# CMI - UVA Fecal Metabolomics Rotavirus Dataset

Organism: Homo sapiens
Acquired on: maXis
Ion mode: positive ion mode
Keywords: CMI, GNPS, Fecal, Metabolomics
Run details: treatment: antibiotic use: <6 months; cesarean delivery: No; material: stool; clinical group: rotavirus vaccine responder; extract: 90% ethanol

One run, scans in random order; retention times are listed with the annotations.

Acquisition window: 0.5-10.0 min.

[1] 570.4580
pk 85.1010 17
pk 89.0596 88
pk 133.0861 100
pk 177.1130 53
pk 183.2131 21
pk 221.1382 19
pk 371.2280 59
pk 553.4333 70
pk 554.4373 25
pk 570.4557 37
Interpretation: Ion C29H64NO9+, likely [M+NH4]+ of C29H60O9; structure open. Class: Organooxygen compounds. (p = 0.95). RT = 6.16 min.
Peaks: m/z 85.1010 C6H13+; m/z 89.0596 C4H9O2+; m/z 133.0861 C6H13O3+; m/z 177.1130 C8H17O4+; m/z 221.1382 C10H21O5+; m/z 371.2280 C16H35O9+ loss of C13H29N; m/z 553.4333 C29H61O9+ loss of NH3; m/z 570.4557 C29H64NO9+ precursor
Candidates for C29H60O9 [M+NH4]+, with the chance of each: 0.33 CCCCCCCCCCCCCOCCOCCOCCOCCOCCOCCOCCOCCO; 0.07 CC(C)CCCCCCCCCCOCCOCCOCCOCCOCCOCCOCCOCCO; 0.60 not listed

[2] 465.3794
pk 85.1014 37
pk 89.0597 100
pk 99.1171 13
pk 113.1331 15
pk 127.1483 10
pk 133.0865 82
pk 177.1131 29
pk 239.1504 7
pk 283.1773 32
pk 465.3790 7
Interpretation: Ion C25H53O7+, likely [M+H]+ of C25H52O7; structure open. Class: Organooxygen compounds. (p = 0.98). RT = 6.06 min.
Peaks: m/z 85.1014 C6H13+; m/z 99.1171 C7H15+; m/z 113.1331 C8H17+; m/z 127.1483 C9H19+; m/z 239.1504 C10H23O6+; m/z 283.1773 C12H27O7+ loss of C13H26; m/z 465.3790 C25H53O7+ precursor
Candidates for C25H52O7 [M+H]+, with the chance of each: 0.30 CCCCCCCCCCCCCOCCOCCOCCOCCOCCOCCO; 0.05 CC(C)CCCCCCCCCCOCCOCCOCCOCCOCCOCCO; 0.65 not listed

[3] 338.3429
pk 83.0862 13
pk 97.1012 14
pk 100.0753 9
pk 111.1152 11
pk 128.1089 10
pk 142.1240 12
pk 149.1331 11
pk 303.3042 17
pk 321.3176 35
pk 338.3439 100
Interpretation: Ion C22H44NO+, likely [M+H]+ of C22H43NO; structure open. Class: Fatty Acyls. (p = 0.97). RT = 8.16 min.
Peaks: m/z 83.0862 C6H11+; m/z 97.1012 C7H13+; m/z 100.0753 C5H10NO+; m/z 142.1240 C8H16NO+ loss of C14H28; m/z 149.1331 C11H17+ loss of C11H27NO; m/z 303.3042 C22H39+ loss of H2O + NH3; m/z 321.3176 C22H41O+ loss of NH3; m/z 338.3439 C22H44NO+ precursor

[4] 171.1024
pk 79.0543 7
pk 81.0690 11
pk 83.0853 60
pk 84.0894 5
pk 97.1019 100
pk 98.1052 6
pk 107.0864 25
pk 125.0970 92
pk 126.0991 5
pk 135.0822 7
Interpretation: Composition C9H15O3+; not identified further. (p = 1.00). RT = 3.01 min.
Peaks: m/z 79.0543 C6H7+ loss of C3H8O3; m/z 83.0853 C6H11+ loss of C3H4O3; m/z 97.1019 C7H13+ loss of C2H2O3; m/z 107.0864 C8H11+ loss of CH2O2 + H2O; m/z 125.0970 C8H13O+ loss of CH2O2

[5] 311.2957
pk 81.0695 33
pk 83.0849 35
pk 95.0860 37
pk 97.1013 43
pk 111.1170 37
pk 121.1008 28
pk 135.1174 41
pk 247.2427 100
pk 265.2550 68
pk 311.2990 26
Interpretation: Ion C20H39O2+, likely [M+H]+ of C20H38O2; structure open. Class: Fatty Acyls. (p = 0.96). RT = 7.25 min.
Peaks: m/z 81.0695 C6H9+; m/z 83.0849 C6H11+; m/z 95.0860 C7H11+; m/z 97.1013 C7H13+; m/z 111.1170 C8H15+; m/z 121.1008 C9H13+ loss of C11H26O2; m/z 135.1174 C10H15+ loss of C10H24O2; m/z 247.2427 C18H31+ loss of C2H8O2; m/z 265.2550 C18H33O+ loss of C2H6O; m/z 311.2990 C20H39O2+ precursor

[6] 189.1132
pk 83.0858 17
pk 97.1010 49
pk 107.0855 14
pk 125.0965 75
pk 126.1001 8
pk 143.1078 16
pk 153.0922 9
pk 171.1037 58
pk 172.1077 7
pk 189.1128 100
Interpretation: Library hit: Azelaic acid; C9H16O4; [M+H]+; O=C(O)CCCCCCCC(=O)O. Shorthand FA 9:1;O2. No standard was run, so an isomer is possible. (Lipids and lipid-like molecules / Fatty Acyls). RT = 3.02 min.
Peaks: m/z 83.0858 C6H11+ loss of C3H6O4; m/z 97.1010 C7H13+ loss of C2H4O4; m/z 107.0855 C8H11+ loss of CH6O4; m/z 125.0965 C8H13O+ loss of CH2O2 + H2O; m/z 143.1078 C8H15O2+ loss of CH2O2; m/z 153.0922 C9H13O2+ loss of 2 H2O; m/z 189.1128 C9H17O4+ precursor

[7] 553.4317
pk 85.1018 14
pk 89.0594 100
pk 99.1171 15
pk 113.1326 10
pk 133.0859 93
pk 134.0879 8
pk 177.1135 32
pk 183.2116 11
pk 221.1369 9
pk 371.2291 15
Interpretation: Ion C29H61O9+, likely [M+H]+ of C29H60O9; structure open. Class: Organooxygen compounds. (p = 0.96). RT = 6.20 min.
Peaks: m/z 85.1018 C6H13+; m/z 89.0594 C4H9O2+; m/z 99.1171 C7H15+; m/z 113.1326 C8H17+; m/z 133.0859 C6H13O3+; m/z 177.1135 C8H17O4+; m/z 183.2116 C13H27+; m/z 371.2291 C16H35O9+ loss of C13H26
Candidates for C29H60O9 [M+H]+, with the chance of each: 0.36 CCCCCCCCCCCCCOCCOCCOCCOCCOCCOCCOCCOCCO; 0.05 CC(C)CCCCCCCCCCOCCOCCOCCOCCOCCOCCOCCOCCO; 0.59 not listed

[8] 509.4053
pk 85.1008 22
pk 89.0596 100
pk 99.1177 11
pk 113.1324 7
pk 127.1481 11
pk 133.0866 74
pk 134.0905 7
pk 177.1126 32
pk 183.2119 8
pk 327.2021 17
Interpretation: Ion C27H57O8+, likely [M+H]+ of C27H56O8; structure open. Class: Organooxygen compounds. (p = 0.98). RT = 6.07 min.
Peaks: m/z 85.1008 C6H13+; m/z 99.1177 C7H15+; m/z 113.1324 C8H17+; m/z 127.1481 C9H19+; m/z 183.2119 C13H27+; m/z 327.2021 C14H31O8+ loss of C13H26
Candidates for C27H56O8 [M+H]+, with the chance of each: 0.13 CCCCCCCCCCCCCOCCOCCOCCOCCOCCOCCOCCO; 0.09 CC(C)CCCCCCCCCCOCCOCCOCCOCCOCCOCCOCCO; 0.78 not listed

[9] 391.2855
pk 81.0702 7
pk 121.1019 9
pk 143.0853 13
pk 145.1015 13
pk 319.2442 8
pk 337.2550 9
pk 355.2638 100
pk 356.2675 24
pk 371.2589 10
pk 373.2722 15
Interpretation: Composition C24H39O4+; not identified further. Class: Steroids and steroid derivatives. (p = 1.00). RT = 3.45 min.
Peaks: m/z 81.0702 C6H9+; m/z 121.1019 C9H13+; m/z 143.0853 C11H11+; m/z 145.1015 C11H13+; m/z 319.2442 C24H31+ loss of H8O4; m/z 337.2550 C24H33O+ loss of 3 H2O; m/z 355.2638 C24H35O2+ loss of 2 H2O

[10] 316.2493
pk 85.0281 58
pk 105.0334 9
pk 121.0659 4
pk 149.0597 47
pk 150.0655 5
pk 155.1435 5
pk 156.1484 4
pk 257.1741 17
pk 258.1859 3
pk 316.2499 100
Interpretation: acylcarnitine; CAR 10:0; C17H33NO4; [M+H]+. RT = 3.63 min.
Peaks: m/z 85.0281 C4H5O2+; m/z 105.0334 C7H5O+; m/z 121.0659 C8H9O+ loss of C9H25NO3; m/z 149.0597 C9H9O2+ loss of C8H25NO2; m/z 155.1435 C10H19O+ loss of C7H15NO3; m/z 316.2499 C17H34NO4+ precursor

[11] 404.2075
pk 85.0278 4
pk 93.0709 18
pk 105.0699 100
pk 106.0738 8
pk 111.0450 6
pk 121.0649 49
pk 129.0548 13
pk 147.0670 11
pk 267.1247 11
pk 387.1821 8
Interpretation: Ion C22H30NO6+, likely [M+NH4]+ of C22H26O6; structure open. (p = 0.94). RT = 4.05 min.
Peaks: m/z 85.0278 C4H5O2+; m/z 93.0709 C7H9+; m/z 105.0699 C8H9+; m/z 111.0450 C6H7O2+; m/z 121.0649 C8H9O+; m/z 129.0548 C6H9O3+; m/z 267.1247 C14H19O5+ loss of C8H11NO; m/z 387.1821 C22H27O6+ loss of NH3
Candidates for C22H26O6 [M+NH4]+, with the chance of each: 0.47 Cc1ccc(C2OC3COC(c4ccc(C)cc4)OC3C(C(O)CO)O2)cc1; 0.09 Cc1ccc(C2OCC(C(O)C(O)C3COC(c4ccc(C)cc4)O3)O2)cc1; 0.04 Cc1ccccc1C1OC2COC(c3ccccc3C)OC2C(C(O)CO)O1; 0.03 Cc1ccc(C2OCC(C3OC(c4ccc(C)cc4)OC3C(O)CO)O2)cc1; 0.37 not listed

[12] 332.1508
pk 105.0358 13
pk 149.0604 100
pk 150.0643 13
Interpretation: Composition C18H22NO5+; not identified further. Another ion of the same compound would help confirm this. (p = 0.92). RT = 1.89 min.
Peaks: m/z 149.0604 C9H9O2+ loss of C9H13NO3

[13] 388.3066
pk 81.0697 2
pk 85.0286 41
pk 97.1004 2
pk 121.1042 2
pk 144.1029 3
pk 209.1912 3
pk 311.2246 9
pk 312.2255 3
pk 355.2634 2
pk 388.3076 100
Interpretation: Lipid: CAR 14:0;O (C21H41NO5, [M+H]+). RT = 3.72 min.
Peaks: m/z 81.0697 C6H9+; m/z 85.0286 C4H5O2+; m/z 144.1029 C7H14NO2+; m/z 209.1912 C14H25O+ loss of C7H17NO4; m/z 388.3076 C21H42NO5+ precursor

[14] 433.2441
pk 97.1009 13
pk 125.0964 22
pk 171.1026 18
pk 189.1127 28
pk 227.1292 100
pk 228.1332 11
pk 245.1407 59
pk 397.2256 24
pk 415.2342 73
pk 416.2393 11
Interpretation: Ion formula probably C21H37O9+. RT = 3.66 min.
Peaks: m/z 97.1009 C7H13+; m/z 125.0964 C8H13O+; m/z 171.1026 C9H15O3+; m/z 189.1127 C9H17O4+; m/z 227.1292 C12H19O4+; m/z 397.2256 C21H33O7+ loss of 2 H2O; m/z 415.2342 C21H35O8+ loss of H2O

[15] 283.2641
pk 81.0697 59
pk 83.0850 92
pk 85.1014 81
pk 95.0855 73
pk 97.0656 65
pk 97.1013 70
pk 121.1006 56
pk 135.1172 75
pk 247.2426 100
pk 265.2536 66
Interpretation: Composition C18H35O2+; not identified further. (p = 1.00). RT = 5.84 min.
Peaks: m/z 81.0697 C6H9+; m/z 83.0850 C6H11+; m/z 85.1014 C6H13+ loss of C12H22O2; m/z 95.0855 C7H11+ loss of C11H24O2; m/z 97.0656 C6H9O+ loss of C12H26O; m/z 97.1013 C7H13+ loss of C11H22O2; m/z 135.1172 C10H15+ loss of C8H20O2; m/z 247.2426 C18H31+ loss of 2 H2O; m/z 265.2536 C18H33O+ loss of H2O

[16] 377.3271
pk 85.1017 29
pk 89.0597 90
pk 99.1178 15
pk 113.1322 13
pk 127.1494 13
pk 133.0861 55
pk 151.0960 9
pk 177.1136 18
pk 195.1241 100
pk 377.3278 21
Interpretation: Ion C21H45O5+, likely [M+H]+ of C21H44O5; structure open. Class: Organooxygen compounds. (p = 0.99). RT = 6.09 min.
Peaks: m/z 85.1017 C6H13+; m/z 99.1178 C7H15+; m/z 113.1322 C8H17+; m/z 127.1494 C9H19+; m/z 195.1241 C8H19O5+ loss of C13H26; m/z 377.3278 C21H45O5+ precursor
Candidates for C21H44O5 [M+H]+, with the chance of each: 0.43 2-[2-[2-(2-tridecoxyethoxy)ethoxy]ethoxy]ethanol, CCCCCCCCCCCCCOCCOCCOCCOCCO; 0.05 2-[2-[2-[2-(11-methyldodecoxy)ethoxy]ethoxy]ethoxy]ethanol, CC(C)CCCCCCCCCCOCCOCCOCCOCCO; 0.52 not listed

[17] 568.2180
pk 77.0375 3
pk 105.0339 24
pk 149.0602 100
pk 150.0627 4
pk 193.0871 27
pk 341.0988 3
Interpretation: Ion C30H34NO10+, likely [M+NH4]+ of C30H30O10; structure open. (p = 0.98). RT = 5.39 min.
Peaks: m/z 105.0339 C7H5O+; m/z 149.0602 C9H9O2+; m/z 193.0871 C11H13O3+
Candidates for C30H30O10 [M+NH4]+, with the chance of each: 0.19 O=C(OCCOCCOC(=O)c1ccccc1C(=O)OCCOCCOC(=O)c1ccccc1)c1ccccc1 (in silico); 0.81 not listed

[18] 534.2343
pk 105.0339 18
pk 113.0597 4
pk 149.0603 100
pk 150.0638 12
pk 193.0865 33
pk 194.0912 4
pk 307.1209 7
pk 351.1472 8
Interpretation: Ion C27H36NO10+, likely [M+NH4]+ of C27H32O10; structure open. Class: Benzene and substituted derivatives. (p = 0.97). RT = 5.14 min.
Peaks: m/z 105.0339 C7H5O+; m/z 113.0597 C6H9O2+; m/z 149.0603 C9H9O2+; m/z 193.0865 C11H13O3+
Candidates for C27H32O10 [M+NH4]+, with the chance of each: 0.20 O=C(CCCC(=O)OCCOCCOC(=O)c1ccccc1)OCCOCCOC(=O)c1ccccc1 (in silico); 0.80 not listed

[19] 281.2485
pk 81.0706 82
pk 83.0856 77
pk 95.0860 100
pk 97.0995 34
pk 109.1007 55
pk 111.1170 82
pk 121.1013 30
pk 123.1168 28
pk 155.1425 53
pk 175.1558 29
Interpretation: Composition C18H33O2+; not identified further. (p = 1.00). RT = 4.89 min.
Peaks: m/z 81.0706 C6H9+; m/z 83.0856 C6H11+ loss of C12H22O2; m/z 95.0860 C7H11+ loss of C11H22O2; m/z 109.1007 C8H13+ loss of C10H20O2; m/z 111.1170 C8H15+ loss of C10H18O2; m/z 121.1013 C9H13+ loss of C9H20O2; m/z 123.1168 C9H15+ loss of C9H18O2

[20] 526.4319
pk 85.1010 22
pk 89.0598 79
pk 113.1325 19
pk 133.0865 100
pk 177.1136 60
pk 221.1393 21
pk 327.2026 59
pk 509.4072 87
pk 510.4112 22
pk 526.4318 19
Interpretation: Ion C27H60NO8+, likely [M+NH4]+ of C27H56O8; structure open. Class: Organooxygen compounds. (p = 0.90). RT = 6.05 min.
Peaks: m/z 85.1010 C6H13+; m/z 113.1325 C8H17+; m/z 327.2026 C14H31O8+ loss of C13H29N; m/z 509.4072 C27H57O8+ loss of NH3; m/z 526.4318 C27H60NO8+ precursor
Candidates for C27H56O8 [M+NH4]+, with the chance of each: 0.23 CCCCCCCCCCCCCOCCOCCOCCOCCOCCOCCOCCO; 0.16 CC(C)CCCCCCCCCCOCCOCCOCCOCCOCCOCCOCCO; 0.61 not listed

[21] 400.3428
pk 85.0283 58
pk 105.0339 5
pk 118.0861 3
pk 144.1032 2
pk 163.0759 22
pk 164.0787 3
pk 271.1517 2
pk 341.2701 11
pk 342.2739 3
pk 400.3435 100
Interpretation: Fragments are those of a acylcarnitine. Mass fits CAR 16:0, C23H45NO4, as [M+H]+. Branching and the place of the chain on the backbone are not determined. RT = 5.42 min.
Peaks: m/z 85.0283 C4H5O2+; m/z 105.0339 C7H5O+; m/z 118.0861 C5H12NO2+; m/z 144.1032 C7H14NO2+; m/z 163.0759 C10H11O2+; m/z 341.2701 C20H37O4+ loss of C3H9N; m/z 400.3435 C23H46NO4+ precursor

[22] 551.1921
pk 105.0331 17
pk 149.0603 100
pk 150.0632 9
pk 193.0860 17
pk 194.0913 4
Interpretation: Composition C30H31O10+; not identified further. Class: Benzene and substituted derivatives. (p = 0.99). RT = 5.39 min.
Peaks: m/z 105.0331 C7H5O+; m/z 149.0603 C9H9O2+; m/z 193.0860 C11H13O3+

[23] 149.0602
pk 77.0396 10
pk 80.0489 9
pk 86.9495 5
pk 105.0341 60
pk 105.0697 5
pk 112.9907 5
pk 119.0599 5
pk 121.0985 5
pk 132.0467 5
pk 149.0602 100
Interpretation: Ion C9H9O2+, likely [M+H]+ of C9H8O2; structure open. (p = 0.95). RT = 3.76 min.
Peaks: m/z 77.0396 C6H5+ loss of C3H4O2; m/z 105.0341 C7H5O+ loss of C2H4O; m/z 105.0697 C8H9+ loss of CO2; m/z 149.0602 C9H9O2+ precursor
Candidates for C9H8O2 [M+H]+, with the chance of each: 0.39 Cinnamic acid, O=C(O)C=Cc1ccccc1; 0.20 Vinyl benzoate, C=COC(=O)c1ccccc1; 0.41 not listed

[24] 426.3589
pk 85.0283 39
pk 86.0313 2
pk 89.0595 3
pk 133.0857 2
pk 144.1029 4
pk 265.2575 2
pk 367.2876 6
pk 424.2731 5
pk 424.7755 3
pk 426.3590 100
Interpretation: acylcarnitine; CAR 18:1; C25H47NO4; [M+H]+. RT = 5.56 min.
Peaks: m/z 85.0283 C4H5O2+; m/z 144.1029 C7H14NO2+; m/z 367.2876 C22H39O4+ loss of C3H9N; m/z 426.3590 C25H48NO4+ precursor

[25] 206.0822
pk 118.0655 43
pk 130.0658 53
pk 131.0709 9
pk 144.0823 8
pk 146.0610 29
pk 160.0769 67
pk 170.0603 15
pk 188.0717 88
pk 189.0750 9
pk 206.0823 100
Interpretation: [M+H]+ of Indolelactic acid (C11H11NO3); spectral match. O=C(O)C(O)Cc1c[nH]c2ccccc12. (Organoheterocyclic compounds > Indoles and derivatives). RT = 2.93 min.
Peaks: m/z 118.0655 C8H8N+ (piece *c1c[nH]c2ccccc12); m/z 130.0658 C9H8N+ indolylmethyl (quinolinium); m/z 144.0823 C10H10N+ loss of CH2O3; m/z 146.0610 C9H8NO+ loss of C2H4O2; m/z 160.0769 C10H10NO+ loss of CH2O2; m/z 170.0603 C11H8NO+ loss of 2 H2O; m/z 188.0717 C11H10NO2+ loss of H2O; m/z 206.0823 C11H12NO3+ precursor

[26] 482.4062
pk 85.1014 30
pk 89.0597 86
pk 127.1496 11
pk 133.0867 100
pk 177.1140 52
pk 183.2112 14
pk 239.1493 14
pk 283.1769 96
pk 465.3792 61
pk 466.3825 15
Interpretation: Ion C25H56NO7+, likely [M+NH4]+ of C25H52O7; structure open. Class: Organooxygen compounds. (p = 0.99). RT = 6.23 min.
Peaks: m/z 85.1014 C6H13+; m/z 127.1496 C9H19+; m/z 183.2112 C13H27+; m/z 239.1493 C10H23O6+; m/z 283.1769 C12H27O7+ loss of C13H29N; m/z 465.3792 C25H53O7+ loss of NH3
Candidates for C25H52O7 [M+NH4]+, with the chance of each: 0.30 CCCCCCCCCCCCCOCCOCCOCCOCCOCCOCCO; 0.12 CC(C)CCCCCCCCCCOCCOCCOCCOCCOCCOCCO; 0.58 not listed

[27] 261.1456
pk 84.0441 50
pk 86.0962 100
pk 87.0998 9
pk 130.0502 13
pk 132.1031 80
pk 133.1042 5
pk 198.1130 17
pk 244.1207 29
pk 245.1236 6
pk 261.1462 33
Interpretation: gamma-Glutamylleucine, C11H20N2O5, [M+H]+, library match (level 2). SMILES CC(C)CC(NC(=O)CCC(N)C(=O)O)C(=O)O Stereochemistry is not determined. (Organic acids and derivatives > Carboxylic acids and derivatives). RT = 2.55 min.
Peaks: m/z 84.0441 C4H6NO+ loss of C7H15NO4; m/z 86.0962 C5H12N+ loss of C6H9NO5; m/z 130.0502 C5H8NO3+ loss of C6H13NO2; m/z 132.1031 C6H14NO2+ loss of C5H7NO3; m/z 198.1130 C10H16NO3+ loss of CH5NO2; m/z 261.1462 C11H21N2O5+ precursor

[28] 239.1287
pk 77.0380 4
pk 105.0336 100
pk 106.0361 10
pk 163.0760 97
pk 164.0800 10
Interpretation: Ion C13H19O4+, likely [M+H]+ of C13H18O4; structure open. Class: Benzene and substituted derivatives. (p = 0.99). RT = 3.47 min.
Peaks: m/z 105.0336 C7H5O+ loss of C6H14O3; m/z 163.0760 C10H11O2+ loss of C3H8O2
Candidates for C13H18O4 [M+H]+, with the chance of each: 0.30 1-(2-hydroxypropoxy)propan-2-yl benzoate, CC(O)COCC(C)OC(=O)c1ccccc1; 0.12 3-(3-hydroxypropoxy)propyl benzoate, O=C(OCCCOCCCO)c1ccccc1; 0.06 2-(2-hydroxypropoxy)propyl benzoate, CC(O)COC(C)COC(=O)c1ccccc1; 0.06 1-(1-hydroxypropan-2-yloxy)propan-2-yl benzoate, CC(CO)OCC(C)OC(=O)c1ccccc1; 0.03 2-(1-hydroxypropan-2-yloxy)propyl benzoate, CC(CO)OC(C)COC(=O)c1ccccc1; 0.43 not listed

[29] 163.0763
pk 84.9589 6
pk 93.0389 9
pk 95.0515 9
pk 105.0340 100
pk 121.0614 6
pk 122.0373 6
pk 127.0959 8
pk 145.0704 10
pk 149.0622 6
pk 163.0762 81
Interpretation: Composition C10H11O2+; not identified further. May be an in-source fragment. (p = 0.99). RT = 3.50 min.
Peaks: m/z 105.0340 C7H5O+ loss of C3H6O; m/z 163.0762 C10H11O2+ precursor

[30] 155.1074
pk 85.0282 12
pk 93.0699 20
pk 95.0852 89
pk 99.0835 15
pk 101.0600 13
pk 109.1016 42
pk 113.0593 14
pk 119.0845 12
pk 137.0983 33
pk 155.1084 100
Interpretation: Ion C9H15O2+, likely [M+H]+ of C9H14O2; structure open. (p = 0.90). RT = 3.36 min.
Peaks: m/z 85.0282 C4H5O2+ loss of C5H10; m/z 93.0699 C7H9+ loss of C2H6O2; m/z 95.0852 C7H11+ loss of C2H4O2; m/z 101.0600 C5H9O2+ loss of C4H6; m/z 109.1016 C8H13+ loss of CH2O2; m/z 113.0593 C6H9O2+ loss of C3H6; m/z 155.1084 C9H15O2+ precursor
Candidates for C9H14O2 [M+H]+, with the chance of each: 0.14 5-pent-1-enyloxolan-2-one, CCCC=CC1CCC(=O)O1; 0.04 5-(3-methylbut-1-enyl)oxolan-2-one, CC(C)C=CC1CCC(=O)O1; 0.82 not listed

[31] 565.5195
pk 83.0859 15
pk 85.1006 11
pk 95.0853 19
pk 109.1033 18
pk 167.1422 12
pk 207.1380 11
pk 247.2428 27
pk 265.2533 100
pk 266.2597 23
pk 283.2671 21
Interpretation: Composition C36H69O4+; not identified further. Class: Fatty Acyls. (p = 1.00). RT = 7.35 min.
Peaks: m/z 83.0859 C6H11+; m/z 85.1006 C6H13+; m/z 95.0853 C7H11+; m/z 207.1380 C13H19O2+; m/z 247.2428 C18H31+; m/z 265.2533 C18H33O+

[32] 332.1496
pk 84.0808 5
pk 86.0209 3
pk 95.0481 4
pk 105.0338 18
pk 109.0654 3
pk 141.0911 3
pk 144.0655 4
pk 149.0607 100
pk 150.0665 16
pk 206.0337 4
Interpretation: [M+NH4]+ of C18H18O5: Diethylene glycol dibenzoate, O=C(OCCOCCOC(=O)c1ccccc1)c1ccccc1. Class: Benzene and substituted derivatives. (p = 0.91). RT = 2.42 min.
Peaks: m/z 105.0338 C7H5O+ benzoyl; m/z 149.0607 C9H9O2+ (piece *CCOC(=O)c1ccccc1)
Candidates for C18H18O5 [M+NH4]+, with the chance of each: 0.91 Diethylene glycol dibenzoate, O=C(OCCOCCOC(=O)c1ccccc1)c1ccccc1; 0.09 not listed
